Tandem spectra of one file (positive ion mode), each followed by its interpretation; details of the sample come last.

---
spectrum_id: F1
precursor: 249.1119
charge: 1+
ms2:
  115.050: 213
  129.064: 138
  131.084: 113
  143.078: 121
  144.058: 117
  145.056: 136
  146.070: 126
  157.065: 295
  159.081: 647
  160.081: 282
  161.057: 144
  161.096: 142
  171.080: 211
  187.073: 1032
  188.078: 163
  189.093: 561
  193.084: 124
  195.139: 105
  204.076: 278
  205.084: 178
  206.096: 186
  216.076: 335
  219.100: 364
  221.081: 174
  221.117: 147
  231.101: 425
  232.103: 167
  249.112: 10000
Composition C14H17O4+; not identified further. Observed at 152 s.

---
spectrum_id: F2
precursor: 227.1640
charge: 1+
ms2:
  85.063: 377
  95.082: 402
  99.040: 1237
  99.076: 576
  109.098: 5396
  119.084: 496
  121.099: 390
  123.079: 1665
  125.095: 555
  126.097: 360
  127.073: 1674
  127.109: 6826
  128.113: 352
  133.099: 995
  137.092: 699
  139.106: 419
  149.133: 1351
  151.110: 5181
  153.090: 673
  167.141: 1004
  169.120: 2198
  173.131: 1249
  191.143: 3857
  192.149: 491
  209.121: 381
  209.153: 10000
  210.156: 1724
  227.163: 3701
Ion C13H23O3+, likely [M+H]+ of C13H22O3; structure open. Observed at 162 s.

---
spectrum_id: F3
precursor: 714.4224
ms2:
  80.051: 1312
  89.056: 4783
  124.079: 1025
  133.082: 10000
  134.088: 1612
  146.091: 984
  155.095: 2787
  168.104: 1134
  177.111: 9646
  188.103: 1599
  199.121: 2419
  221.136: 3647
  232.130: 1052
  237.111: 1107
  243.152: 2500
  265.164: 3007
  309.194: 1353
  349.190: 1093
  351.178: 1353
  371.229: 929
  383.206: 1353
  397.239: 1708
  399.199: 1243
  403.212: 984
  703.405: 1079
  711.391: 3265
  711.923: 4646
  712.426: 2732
Unknown. Observed at 185 s.

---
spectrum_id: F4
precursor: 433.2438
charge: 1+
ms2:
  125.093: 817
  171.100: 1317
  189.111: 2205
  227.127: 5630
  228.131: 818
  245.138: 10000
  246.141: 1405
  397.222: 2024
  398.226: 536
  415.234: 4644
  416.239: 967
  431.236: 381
Fragment formulas: 415.234 C21H35O8+, 397.222 C21H33O7+, 245.138 C12H21O5+, 227.127 C12H19O4+, 189.111 C9H17O4+, 171.100 C9H15O3+. Ion formula probably C21H37O9+. Observed at 207 s.

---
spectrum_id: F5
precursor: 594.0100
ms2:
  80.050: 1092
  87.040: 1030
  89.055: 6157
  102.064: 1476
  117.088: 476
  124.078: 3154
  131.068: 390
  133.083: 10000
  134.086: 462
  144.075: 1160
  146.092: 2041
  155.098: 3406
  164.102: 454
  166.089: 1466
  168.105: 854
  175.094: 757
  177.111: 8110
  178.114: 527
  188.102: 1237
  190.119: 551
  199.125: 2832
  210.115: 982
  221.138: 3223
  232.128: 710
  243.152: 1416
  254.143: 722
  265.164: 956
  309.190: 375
No annotation. Observed at 190 s.

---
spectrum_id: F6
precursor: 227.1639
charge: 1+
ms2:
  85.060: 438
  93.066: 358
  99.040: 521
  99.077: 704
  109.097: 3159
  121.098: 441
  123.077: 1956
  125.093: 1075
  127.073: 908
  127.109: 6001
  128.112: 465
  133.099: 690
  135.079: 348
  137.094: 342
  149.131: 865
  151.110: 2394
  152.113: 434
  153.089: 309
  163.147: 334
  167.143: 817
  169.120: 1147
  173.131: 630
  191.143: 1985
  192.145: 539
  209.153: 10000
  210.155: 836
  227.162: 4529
Peaks explained: 209.153 C13H21O2+, 127.109 C8H15O+. Ion C13H23O3+, likely [M+H]+ of C13H22O3; structure open. Observed at 165 s.

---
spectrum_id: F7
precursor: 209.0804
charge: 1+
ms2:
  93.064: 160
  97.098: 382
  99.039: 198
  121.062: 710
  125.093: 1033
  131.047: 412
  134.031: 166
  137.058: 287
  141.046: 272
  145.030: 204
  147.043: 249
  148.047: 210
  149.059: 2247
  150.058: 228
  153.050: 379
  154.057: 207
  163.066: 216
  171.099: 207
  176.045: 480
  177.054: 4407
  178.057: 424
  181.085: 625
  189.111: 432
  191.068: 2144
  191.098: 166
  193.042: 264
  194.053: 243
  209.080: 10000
Ion C11H13O4+, likely [M+H]+ of C11H12O4; structure open. Observed at 168 s.
Possible structures for C11H12O4 [M+H]+ (probability): Sinapaldehyde, COc1cc(C=CC=O)cc(OC)c1O: 0.33 | Methyl ferulate, COC(=O)C=Cc1ccc(O)c(OC)c1: 0.04 | not listed: 0.63

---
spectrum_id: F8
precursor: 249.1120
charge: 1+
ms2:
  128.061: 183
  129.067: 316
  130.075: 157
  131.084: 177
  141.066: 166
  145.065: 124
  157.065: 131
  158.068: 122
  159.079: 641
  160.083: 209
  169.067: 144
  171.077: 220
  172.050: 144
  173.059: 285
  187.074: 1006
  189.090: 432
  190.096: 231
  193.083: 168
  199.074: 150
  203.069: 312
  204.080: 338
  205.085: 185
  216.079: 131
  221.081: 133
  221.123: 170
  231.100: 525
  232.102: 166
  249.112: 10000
Composition C14H17O4+; not identified further. Observed at 157 s.

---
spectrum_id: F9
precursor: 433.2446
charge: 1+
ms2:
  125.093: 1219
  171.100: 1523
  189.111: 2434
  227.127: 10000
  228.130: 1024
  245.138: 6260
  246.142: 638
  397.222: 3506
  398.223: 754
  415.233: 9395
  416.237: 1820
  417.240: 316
Main product ions: 415.233 C21H35O8+, 397.222 C21H33O7+, 245.138 C12H21O5+, 227.127 C12H19O4+, 189.111 C9H17O4+, 171.100 C9H15O3+. Ion formula probably C21H37O9+. Observed at 208 s.

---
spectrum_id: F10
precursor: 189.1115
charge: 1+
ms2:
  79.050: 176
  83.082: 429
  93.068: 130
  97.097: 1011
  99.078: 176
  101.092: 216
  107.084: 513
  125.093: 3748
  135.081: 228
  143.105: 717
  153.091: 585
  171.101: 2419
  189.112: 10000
Neutral losses: H2O (water) to 171.101, CH2O2 (formic acid (or H2O + CO)) to 143.105. C9H16O4, seen as [M+H]+. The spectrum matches Azelaic acid, O=C(O)CCCCCCCC(=O)O (MSI level 2). In shorthand, FA 9:1;O2. Observed at 168 s.

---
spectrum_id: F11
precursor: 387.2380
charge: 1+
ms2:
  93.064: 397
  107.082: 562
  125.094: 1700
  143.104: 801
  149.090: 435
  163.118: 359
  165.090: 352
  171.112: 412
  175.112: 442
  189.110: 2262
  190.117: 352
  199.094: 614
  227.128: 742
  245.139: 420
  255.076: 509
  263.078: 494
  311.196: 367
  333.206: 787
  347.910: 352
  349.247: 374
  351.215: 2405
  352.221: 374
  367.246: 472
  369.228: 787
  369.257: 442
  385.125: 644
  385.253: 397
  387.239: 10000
Composition C20H35O7+; not identified further. Another ion of the same compound would help confirm this. Observed at 201 s.

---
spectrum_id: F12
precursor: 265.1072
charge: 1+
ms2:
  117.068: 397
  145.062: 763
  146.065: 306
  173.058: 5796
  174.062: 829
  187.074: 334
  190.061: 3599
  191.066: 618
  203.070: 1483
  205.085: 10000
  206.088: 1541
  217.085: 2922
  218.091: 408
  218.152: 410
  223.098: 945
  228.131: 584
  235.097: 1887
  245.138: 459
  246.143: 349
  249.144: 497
Composition C14H17O5+; not identified further. Observed at 163 s.

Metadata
Sample origin: Homo sapiens
MS platform: maXis
Material: skin
Clinical group: healthy
Data set: DrugMetabolism
MassIVE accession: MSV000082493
